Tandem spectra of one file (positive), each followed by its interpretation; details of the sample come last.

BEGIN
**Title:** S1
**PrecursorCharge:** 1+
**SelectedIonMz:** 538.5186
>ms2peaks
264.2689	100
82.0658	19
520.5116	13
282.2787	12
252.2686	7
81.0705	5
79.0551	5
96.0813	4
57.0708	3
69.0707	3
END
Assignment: Level 3: Cer 18:1;O2/16:0 | C34H67NO3 | [M+H]+. Double-bond positions are not determined. Retention 258 s.

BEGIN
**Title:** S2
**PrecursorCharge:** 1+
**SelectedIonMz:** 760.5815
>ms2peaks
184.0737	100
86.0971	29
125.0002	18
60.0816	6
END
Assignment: Fragments are those of a phosphatidylcholine. Mass fits PC 34:1, C42H82NO8P, as [M+H]+. Retention 259 s.

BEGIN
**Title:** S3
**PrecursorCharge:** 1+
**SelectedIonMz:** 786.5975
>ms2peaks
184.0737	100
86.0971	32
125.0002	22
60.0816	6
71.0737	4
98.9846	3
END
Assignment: Lipid: PC 36:2 (C44H84NO8P, [M+H]+). Retention 259 s.

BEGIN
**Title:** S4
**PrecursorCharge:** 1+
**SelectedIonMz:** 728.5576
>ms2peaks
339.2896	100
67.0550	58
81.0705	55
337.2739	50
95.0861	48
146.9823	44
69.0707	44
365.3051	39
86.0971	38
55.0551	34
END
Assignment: Composition C41H79NO7P+; not identified further. Class: Glycerophospholipids. Retention 259 s.

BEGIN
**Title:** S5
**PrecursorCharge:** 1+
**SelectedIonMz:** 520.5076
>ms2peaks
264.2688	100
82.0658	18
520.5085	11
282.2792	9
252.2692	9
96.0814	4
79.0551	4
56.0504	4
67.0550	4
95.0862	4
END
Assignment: Cer 18:1;O2/16:0, C34H67NO3, [M+H-H2O]+; ceramide by its class-specific fragments. Retention 259 s.

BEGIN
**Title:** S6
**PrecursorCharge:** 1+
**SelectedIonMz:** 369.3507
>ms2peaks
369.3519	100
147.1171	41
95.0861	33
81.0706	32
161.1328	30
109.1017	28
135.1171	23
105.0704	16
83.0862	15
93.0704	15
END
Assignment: Composition C27H45+; not identified further. Class: Steroids and steroid derivatives. Retention 259 s.

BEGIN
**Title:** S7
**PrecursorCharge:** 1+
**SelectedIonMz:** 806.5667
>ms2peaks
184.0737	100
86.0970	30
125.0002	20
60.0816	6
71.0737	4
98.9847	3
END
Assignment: [M+H]+ of PC 38:6, C46H80NO8P (rule-based lipid annotation). Retention 259 s.

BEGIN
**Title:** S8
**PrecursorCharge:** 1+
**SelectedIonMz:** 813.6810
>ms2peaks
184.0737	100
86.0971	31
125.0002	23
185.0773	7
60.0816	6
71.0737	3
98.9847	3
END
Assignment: Lipid: SM 42:2;O2 (C47H93N2O6P, [M+H]+). Retention 260 s.

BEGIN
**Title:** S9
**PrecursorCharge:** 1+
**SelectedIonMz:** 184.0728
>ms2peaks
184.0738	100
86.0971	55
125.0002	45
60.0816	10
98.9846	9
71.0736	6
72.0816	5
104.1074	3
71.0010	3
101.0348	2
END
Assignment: Composition C5H15NO4P+; not identified further. Possibly formed in the source. Retention 260 s.

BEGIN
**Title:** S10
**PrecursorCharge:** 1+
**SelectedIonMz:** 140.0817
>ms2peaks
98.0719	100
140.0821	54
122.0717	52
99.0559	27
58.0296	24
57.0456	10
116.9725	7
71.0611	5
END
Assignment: Composition C6H10N3O+; not identified further. Retention 260 s.

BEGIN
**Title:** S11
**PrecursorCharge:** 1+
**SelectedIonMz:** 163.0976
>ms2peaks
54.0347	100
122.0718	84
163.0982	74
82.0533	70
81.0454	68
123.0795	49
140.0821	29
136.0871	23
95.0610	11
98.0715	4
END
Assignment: Composition C8H11N4+; not identified further. Retention 261 s.

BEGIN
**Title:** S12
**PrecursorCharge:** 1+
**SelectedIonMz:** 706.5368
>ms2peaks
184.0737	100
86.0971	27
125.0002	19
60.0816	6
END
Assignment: Lipid: PC 30:0 (C38H76NO8P, [M+H]+). Retention 262 s.

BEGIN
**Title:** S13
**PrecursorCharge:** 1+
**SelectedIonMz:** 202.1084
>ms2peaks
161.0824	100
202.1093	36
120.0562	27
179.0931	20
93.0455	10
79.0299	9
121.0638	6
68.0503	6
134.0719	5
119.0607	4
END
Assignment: Composition C10H12N5+; not identified further. Retention 264 s.

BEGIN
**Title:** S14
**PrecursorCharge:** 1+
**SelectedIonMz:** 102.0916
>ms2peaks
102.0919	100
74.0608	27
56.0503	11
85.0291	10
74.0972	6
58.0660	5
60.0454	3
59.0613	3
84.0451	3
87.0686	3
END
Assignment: Composition C5H12NO+; not identified further. Class: Carboxylic acids and derivatives. Retention 264 s.

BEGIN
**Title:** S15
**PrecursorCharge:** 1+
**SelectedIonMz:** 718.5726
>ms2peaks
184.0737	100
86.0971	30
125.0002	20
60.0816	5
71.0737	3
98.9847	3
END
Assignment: Level 3: PC O-32:1 | C40H80NO7P | [M+H]+. Only the total of carbons and double bonds is known. Retention 266 s.

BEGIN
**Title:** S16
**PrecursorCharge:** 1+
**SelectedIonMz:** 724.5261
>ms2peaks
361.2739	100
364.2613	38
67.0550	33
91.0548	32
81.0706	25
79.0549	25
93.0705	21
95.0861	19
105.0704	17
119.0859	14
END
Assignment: [M+H]+ of PE O-36:5, C41H74NO7P. Retention 267 s.

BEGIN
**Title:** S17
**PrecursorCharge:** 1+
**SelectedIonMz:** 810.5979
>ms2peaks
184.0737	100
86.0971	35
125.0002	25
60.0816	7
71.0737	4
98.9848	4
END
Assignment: Fragments are those of a phosphatidylcholine. Mass fits PC 38:4, C46H84NO8P, as [M+H]+. Retention 268 s.

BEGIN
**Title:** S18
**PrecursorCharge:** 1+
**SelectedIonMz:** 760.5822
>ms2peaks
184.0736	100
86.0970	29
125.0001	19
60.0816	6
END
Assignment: PC 34:1, C42H82NO8P, [M+H]+; phosphatidylcholine by its class-specific fragments. Retention 269 s.

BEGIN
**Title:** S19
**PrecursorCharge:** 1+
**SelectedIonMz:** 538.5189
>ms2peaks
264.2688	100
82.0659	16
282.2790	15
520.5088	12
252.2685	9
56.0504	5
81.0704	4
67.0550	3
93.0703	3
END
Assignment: Head-group and chain ions give ceramide: Cer 18:1;O2/16:0, C34H67NO3, [M+H]+. Retention 269 s.

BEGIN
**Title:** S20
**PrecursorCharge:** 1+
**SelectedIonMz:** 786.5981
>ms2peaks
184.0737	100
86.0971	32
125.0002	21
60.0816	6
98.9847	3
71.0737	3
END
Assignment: Fragments are those of a phosphatidylcholine. Mass fits PC 36:2, C44H84NO8P, as [M+H]+. Retention 270 s.

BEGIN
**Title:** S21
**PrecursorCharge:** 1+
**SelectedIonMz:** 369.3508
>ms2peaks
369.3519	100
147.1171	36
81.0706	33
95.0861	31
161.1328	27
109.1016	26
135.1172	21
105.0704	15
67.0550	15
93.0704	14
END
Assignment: Composition C27H45+; not identified further. Class: Steroids and steroid derivatives. Retention 270 s.

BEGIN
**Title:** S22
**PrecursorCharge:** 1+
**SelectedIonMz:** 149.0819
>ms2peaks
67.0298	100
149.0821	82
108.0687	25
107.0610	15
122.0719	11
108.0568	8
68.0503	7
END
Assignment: Composition C7H9N4+; not identified further. Retention 270 s.

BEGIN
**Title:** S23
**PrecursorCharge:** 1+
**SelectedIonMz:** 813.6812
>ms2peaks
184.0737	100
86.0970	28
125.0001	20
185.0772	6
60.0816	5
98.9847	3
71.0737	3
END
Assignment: sphingomyelin; SM 42:2;O2; C47H93N2O6P; [M+H]+. Only the total of carbons and double bonds is known. Retention 271 s.

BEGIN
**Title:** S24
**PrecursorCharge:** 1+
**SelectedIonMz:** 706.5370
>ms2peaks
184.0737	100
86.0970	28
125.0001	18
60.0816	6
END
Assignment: [M+H]+ of PC 30:0, C38H76NO8P (rule-based lipid annotation). Retention 272 s.

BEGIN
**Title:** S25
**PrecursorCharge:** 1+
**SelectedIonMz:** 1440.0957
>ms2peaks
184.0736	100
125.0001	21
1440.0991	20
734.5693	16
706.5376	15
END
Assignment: No annotation. Retention 272 s.

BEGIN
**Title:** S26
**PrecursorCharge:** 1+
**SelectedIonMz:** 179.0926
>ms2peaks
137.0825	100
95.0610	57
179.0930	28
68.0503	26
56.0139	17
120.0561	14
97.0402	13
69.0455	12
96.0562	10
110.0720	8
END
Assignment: Ion C8H11N4O+, likely [M+H]+ of C8H10N4O; structure open. Retention 272 s.
Candidates for C8H10N4O [M+H]+, with the chance of each: 5-methyl-3-[(4-methylpyrazol-1-yl)methyl]-1,2,4-oxadiazole, Cc1cnn(Cc2noc(C)n2)c1: 0.11; 5-methyl-3-[(5-methylpyrazol-1-yl)methyl]-1,2,4-oxadiazole, Cc1nc(Cn2nccc2C)no1: 0.05; 5-methyl-3-[(3-methylpyrazol-1-yl)methyl]-1,2,4-oxadiazole, Cc1ccn(Cc2noc(C)n2)n1: 0.04; something else: 0.80

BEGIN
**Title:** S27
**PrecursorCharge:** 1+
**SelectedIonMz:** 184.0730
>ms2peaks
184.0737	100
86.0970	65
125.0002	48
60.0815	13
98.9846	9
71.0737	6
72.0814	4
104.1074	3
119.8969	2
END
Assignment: Composition C5H15NO4P+; not identified further. Possibly formed in the source. Retention 273 s.

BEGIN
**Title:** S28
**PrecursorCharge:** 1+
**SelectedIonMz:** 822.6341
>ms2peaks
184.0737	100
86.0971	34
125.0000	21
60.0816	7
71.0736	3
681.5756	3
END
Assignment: Level 3: PC O-40:5 | C48H88NO7P | [M+H]+. Retention 273 s.

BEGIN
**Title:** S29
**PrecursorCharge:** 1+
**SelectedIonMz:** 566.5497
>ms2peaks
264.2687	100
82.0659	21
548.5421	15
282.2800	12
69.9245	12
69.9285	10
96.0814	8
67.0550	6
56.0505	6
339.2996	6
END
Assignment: Cer 18:1;O2/18:0, C36H71NO3, [M+H]+; ceramide by its class-specific fragments. Retention 274 s.

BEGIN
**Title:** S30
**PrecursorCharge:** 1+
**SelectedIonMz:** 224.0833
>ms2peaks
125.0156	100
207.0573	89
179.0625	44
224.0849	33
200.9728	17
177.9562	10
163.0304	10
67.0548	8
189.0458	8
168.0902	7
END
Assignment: Composition C12H15ClNO+; not identified further. Class: Benzene and substituted derivatives. Retention 274 s.

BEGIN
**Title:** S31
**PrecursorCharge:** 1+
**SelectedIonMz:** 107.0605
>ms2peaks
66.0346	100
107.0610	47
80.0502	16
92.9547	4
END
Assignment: Composition C6H7N2+; not identified further. Retention 275 s.

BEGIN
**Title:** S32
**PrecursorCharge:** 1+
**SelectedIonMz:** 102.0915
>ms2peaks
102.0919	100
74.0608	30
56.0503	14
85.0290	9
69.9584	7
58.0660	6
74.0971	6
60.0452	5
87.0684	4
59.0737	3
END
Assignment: Composition C5H12NO+; not identified further. Class: Carboxylic acids and derivatives. Retention 276 s.

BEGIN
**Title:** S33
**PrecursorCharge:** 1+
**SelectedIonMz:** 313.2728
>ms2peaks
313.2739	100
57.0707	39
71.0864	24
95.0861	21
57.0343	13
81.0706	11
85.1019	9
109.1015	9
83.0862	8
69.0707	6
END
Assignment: Composition C19H37O3+; not identified further. Class: Glycerolipids. Retention 276 s.

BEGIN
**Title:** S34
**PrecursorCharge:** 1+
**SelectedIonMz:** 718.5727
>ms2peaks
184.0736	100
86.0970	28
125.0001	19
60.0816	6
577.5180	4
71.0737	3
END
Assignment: ether phosphatidylcholine; PC O-32:1; C40H80NO7P; [M+H]+. Only the total of carbons and double bonds is known. Retention 276 s.

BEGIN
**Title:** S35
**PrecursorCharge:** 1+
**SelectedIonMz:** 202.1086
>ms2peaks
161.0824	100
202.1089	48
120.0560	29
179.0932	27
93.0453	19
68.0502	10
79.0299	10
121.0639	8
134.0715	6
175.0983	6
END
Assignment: Composition C10H12N5+; not identified further. Retention 277 s.

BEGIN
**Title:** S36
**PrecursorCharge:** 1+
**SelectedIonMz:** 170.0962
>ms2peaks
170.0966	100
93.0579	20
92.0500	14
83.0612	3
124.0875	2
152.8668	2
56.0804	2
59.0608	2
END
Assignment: Composition C12H12N+; not identified further. Class: Benzene and substituted derivatives. Retention 277 s.

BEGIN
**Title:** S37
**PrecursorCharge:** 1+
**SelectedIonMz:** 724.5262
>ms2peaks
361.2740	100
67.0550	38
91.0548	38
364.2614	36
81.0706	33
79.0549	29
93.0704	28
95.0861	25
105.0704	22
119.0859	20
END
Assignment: [M+H]+ of PE O-36:5, C41H74NO7P. Retention 277 s.

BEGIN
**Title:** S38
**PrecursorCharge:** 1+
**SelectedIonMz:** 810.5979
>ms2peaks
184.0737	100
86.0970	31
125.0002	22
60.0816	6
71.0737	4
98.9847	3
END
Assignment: [M+H]+ of PC 38:4, C46H84NO8P (rule-based lipid annotation). Sum composition; the individual chains are not resolved. Retention 279 s.

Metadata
Sample origin: Mus musculus
Instrument: Q Exactive Plus
Preparation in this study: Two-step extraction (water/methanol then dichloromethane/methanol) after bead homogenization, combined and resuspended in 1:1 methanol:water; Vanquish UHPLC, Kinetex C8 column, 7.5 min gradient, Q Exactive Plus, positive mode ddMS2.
Health: healthy
Method: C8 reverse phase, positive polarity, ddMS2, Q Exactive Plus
Treatment: uninfected control
Extract: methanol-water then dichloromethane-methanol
Material: lung tissue
Latitude and longitude as deposited: 35.19 N, 97.44 W
Dataset: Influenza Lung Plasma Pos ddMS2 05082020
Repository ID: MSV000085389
